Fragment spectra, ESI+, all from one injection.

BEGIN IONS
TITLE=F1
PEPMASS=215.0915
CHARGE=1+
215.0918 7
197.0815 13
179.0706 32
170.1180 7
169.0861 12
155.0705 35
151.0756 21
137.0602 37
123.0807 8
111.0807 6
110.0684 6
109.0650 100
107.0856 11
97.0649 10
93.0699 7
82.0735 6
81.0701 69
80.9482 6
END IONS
Assigned ions: 179.0706 C10H11O3+, 155.0705 C8H11O3+, 151.0756 C9H11O2+, 137.0602 C8H9O2+, 109.0650 C7H9O+, 81.0701 C6H9+. C10H15O5+; most likely C10H14O5 as [M+H]+. No structure assigned. Observed at 1.6 min.

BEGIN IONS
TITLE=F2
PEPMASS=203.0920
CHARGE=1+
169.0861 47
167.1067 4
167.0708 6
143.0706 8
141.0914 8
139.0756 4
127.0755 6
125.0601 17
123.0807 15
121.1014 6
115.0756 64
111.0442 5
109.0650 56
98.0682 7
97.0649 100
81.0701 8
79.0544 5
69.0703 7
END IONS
Ion formula probably C9H15O5+. Another ion of the same compound would help confirm this. Observed at 1.8 min.

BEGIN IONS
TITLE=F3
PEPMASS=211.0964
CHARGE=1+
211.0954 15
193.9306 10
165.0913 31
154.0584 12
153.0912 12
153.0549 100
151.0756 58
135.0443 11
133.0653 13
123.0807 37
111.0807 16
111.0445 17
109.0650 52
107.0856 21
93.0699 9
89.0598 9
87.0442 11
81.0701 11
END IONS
Fragments: 165.0913 C10H13O2+, 153.0549 C8H9O3+, 151.0756 C9H11O2+, 111.0445 C6H7O2+, 109.0650 C7H9O+, 107.0856 C8H11+. The ion is C11H15O4+. Observed at 1.7 min.

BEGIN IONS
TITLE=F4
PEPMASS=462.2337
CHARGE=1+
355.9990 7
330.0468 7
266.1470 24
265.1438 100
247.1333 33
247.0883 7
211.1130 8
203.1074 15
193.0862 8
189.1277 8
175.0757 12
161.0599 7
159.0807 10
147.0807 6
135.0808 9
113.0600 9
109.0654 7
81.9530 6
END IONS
Main product ions: 265.1438 C15H21O4+, 247.1333 C15H19O3+. C21H36NO10+; most likely C21H32O10 as [M+NH4]+. No structure assigned. Observed at 1.8 min.
Possible structures for C21H32O10 [M+NH4]+ (probability): CC1C2(OC3OC(CO)C(O)C(O)C3O)CC34CC(=O)OC3(CC(O)C4C)C1(C)CO2 (0.06); CC=C1C(OC2OC(CO)C(O)C(O)C2O)OC=C(C(C)=O)C1(C)CC(=O)OCCC (0.05); something else (0.89)

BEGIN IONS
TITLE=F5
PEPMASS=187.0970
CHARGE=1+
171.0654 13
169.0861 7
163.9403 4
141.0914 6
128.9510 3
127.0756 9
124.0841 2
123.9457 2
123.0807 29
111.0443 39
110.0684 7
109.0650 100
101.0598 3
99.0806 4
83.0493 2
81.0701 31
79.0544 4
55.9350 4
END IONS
Assigned ions: 171.0654 C8H11O4+, 111.0443 C6H7O2+, 109.0650 C7H9O+, 81.0701 C6H9+. The ion is C9H15O4+. Observed at 1.5 min.

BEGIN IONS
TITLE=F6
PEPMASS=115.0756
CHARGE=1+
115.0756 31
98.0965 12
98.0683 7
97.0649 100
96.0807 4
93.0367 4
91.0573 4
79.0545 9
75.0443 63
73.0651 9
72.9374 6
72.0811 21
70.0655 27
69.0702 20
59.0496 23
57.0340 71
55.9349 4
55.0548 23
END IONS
Fragment formulas: 97.0649 C6H9O+, 75.0443 C3H7O2+, 59.0496 C3H7O+, 57.0340 C3H5O+. Formula only (level 4): ion C6H11O2+; adduct uncertain. Co-elutes with F2, which gives this ion as a fragment: possibly formed in the source. Observed at 1.8 min.

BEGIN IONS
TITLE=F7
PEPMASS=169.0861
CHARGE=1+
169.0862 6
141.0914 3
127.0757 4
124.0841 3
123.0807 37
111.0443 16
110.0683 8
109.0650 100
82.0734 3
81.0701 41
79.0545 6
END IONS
Main product ions: 111.0443 C6H7O2+, 109.0650 C7H9O+, 81.0701 C6H9+, 79.0545 C6H7+. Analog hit: 4-hydroxy-3-methylbenzoic acid | Cc1cc(C(=O)O)ccc1O | [M+H]+ | delta +16.0313 | +CH4. Formula C9H12O3, [M+H]+. The link is tentative. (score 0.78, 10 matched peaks). Observed at 1.7 min.

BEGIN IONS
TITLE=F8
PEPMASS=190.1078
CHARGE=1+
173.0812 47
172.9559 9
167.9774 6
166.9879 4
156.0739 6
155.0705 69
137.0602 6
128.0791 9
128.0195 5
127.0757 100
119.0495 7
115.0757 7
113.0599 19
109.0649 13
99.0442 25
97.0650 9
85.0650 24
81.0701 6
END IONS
Assigned ions: 173.0812 C8H13O4+, 155.0705 C8H11O3+, 127.0757 C7H11O2+, 113.0599 C6H9O2+, 99.0442 C5H7O2+, 85.0650 C5H9O+. The ion is C8H16NO4+. Observed at 1.8 min.

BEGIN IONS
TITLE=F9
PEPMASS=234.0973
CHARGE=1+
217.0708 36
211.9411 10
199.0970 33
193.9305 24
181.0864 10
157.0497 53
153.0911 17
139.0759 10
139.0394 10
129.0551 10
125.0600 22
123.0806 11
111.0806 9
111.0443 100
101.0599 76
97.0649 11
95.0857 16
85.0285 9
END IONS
Fragment formulas: 111.0443 C6H7O2+, 101.0599 C5H9O2+. C9H16NO6+; most likely C9H12O6 as [M+NH4]+. No structure assigned. Observed at 1.8 min.

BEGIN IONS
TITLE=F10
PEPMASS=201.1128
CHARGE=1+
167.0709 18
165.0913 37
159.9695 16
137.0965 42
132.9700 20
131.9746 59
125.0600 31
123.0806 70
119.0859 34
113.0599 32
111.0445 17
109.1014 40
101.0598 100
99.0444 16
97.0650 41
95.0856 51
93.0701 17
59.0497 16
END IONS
Fragments: 101.0598 C5H9O2+, 95.0856 C7H11+. The ion is C10H17O4+. Observed at 1.5 min.

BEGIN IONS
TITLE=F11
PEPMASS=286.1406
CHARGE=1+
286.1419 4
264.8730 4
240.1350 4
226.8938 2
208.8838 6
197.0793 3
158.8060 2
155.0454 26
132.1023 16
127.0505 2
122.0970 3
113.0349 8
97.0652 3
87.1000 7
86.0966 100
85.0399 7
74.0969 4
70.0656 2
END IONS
C12H20N3O5+; most likely C12H19N3O5 as [M+H]+. No structure assigned. Likely class: Carboxylic acids and derivatives. Observed at 1.5 min.
Possible structures for C12H19N3O5 [M+H]+ (probability): CC(C)CC(NC(=O)CCC1NC(=O)NC1=O)C(=O)O (0.26); something else (0.74)

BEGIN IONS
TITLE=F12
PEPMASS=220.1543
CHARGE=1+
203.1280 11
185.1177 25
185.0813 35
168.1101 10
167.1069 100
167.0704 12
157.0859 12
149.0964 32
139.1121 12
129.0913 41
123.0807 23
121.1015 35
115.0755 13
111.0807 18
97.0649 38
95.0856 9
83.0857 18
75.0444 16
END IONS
Assigned ions: 167.1069 C10H15O2+, 149.0964 C10H13O+, 129.0913 C7H13O2+, 97.0649 C6H9O+. C10H22NO4+; most likely C10H18O4 as [M+NH4]+. No structure assigned. Observed at 1.6 min.

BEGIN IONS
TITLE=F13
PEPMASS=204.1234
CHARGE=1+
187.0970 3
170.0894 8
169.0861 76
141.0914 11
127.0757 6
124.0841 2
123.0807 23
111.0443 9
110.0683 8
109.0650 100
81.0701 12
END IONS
Peaks explained: 169.0861 C9H13O3+, 141.0914 C8H13O2+, 127.0757 C7H11O2+, 111.0443 C6H7O2+, 109.0650 C7H9O+, 81.0701 C6H9+. The ion is C9H18NO4+. Observed at 1.7 min.

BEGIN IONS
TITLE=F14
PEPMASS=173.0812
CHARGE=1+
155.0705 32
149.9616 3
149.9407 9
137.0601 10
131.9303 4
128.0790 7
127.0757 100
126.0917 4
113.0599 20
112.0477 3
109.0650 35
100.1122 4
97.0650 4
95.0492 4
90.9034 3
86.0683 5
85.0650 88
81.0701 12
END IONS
Main product ions: 127.0757 C7H11O2+, 109.0650 C7H9O+, 85.0650 C5H9O+. The ion is C8H13O4+. Observed at 1.6 min.

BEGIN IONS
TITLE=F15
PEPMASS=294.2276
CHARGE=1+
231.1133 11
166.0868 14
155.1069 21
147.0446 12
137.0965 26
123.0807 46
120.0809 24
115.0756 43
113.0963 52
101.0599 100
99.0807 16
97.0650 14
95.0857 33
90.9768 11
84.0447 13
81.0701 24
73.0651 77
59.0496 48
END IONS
Peaks explained: 101.0599 C5H9O2+, 73.0651 C4H9O+. The ion is C14H32NO5+. Observed at 1.8 min.

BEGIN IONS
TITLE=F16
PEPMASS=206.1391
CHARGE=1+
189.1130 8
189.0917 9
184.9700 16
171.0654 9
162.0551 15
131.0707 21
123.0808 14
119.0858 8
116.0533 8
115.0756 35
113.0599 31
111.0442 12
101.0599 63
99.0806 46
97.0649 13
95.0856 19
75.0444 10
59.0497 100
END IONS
C9H20NO4+; most likely C9H16O4 as [M+NH4]+. No structure assigned. Observed at 1.8 min.

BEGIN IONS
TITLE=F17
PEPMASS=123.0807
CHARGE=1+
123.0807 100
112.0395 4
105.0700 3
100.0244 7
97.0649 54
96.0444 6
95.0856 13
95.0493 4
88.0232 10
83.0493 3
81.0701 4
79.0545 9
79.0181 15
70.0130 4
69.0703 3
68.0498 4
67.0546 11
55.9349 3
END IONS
The ion is C8H11O+. Observed at 1.7 min.

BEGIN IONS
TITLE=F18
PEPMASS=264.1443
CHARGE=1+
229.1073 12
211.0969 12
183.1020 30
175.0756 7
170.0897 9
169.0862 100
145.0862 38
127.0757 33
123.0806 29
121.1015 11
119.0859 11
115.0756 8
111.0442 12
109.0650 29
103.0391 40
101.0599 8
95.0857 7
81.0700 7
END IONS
Peaks explained: 183.1020 C10H15O3+, 169.0862 C9H13O3+, 145.0862 C7H13O3+, 127.0757 C7H11O2+, 109.0650 C7H9O+, 103.0391 C4H7O3+. The ion is C11H22NO6+. Observed at 1.8 min.

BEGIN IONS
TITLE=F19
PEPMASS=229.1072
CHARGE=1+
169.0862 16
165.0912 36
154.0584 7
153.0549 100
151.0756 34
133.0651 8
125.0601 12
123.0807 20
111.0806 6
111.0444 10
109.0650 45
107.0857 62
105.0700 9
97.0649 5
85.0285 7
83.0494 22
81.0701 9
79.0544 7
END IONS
Fragment formulas: 153.0549 C8H9O3+, 107.0857 C8H11+. C11H17O5+; most likely C11H16O5 as [M+H]+. No structure assigned. Observed at 1.6 min.

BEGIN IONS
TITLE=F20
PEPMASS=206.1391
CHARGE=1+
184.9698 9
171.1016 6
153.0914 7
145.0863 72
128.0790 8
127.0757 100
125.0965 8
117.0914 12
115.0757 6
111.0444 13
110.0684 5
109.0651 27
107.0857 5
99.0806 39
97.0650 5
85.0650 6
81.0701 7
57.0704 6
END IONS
Fragments: 145.0863 C7H13O3+, 127.0757 C7H11O2+, 117.0914 C6H13O2+, 111.0444 C6H7O2+, 109.0651 C7H9O+, 99.0806 C6H11O+. C9H20NO4+; most likely C9H16O4 as [M+NH4]+. No structure assigned. Observed at 1.4 min.

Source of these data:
Species: Mus musculus
Instrument: Q Exactive
Material: feces
Treatment: mono-colonized with Bacteroides massiliensis
Dataset: Mono-Colonized GF Reporter Mice
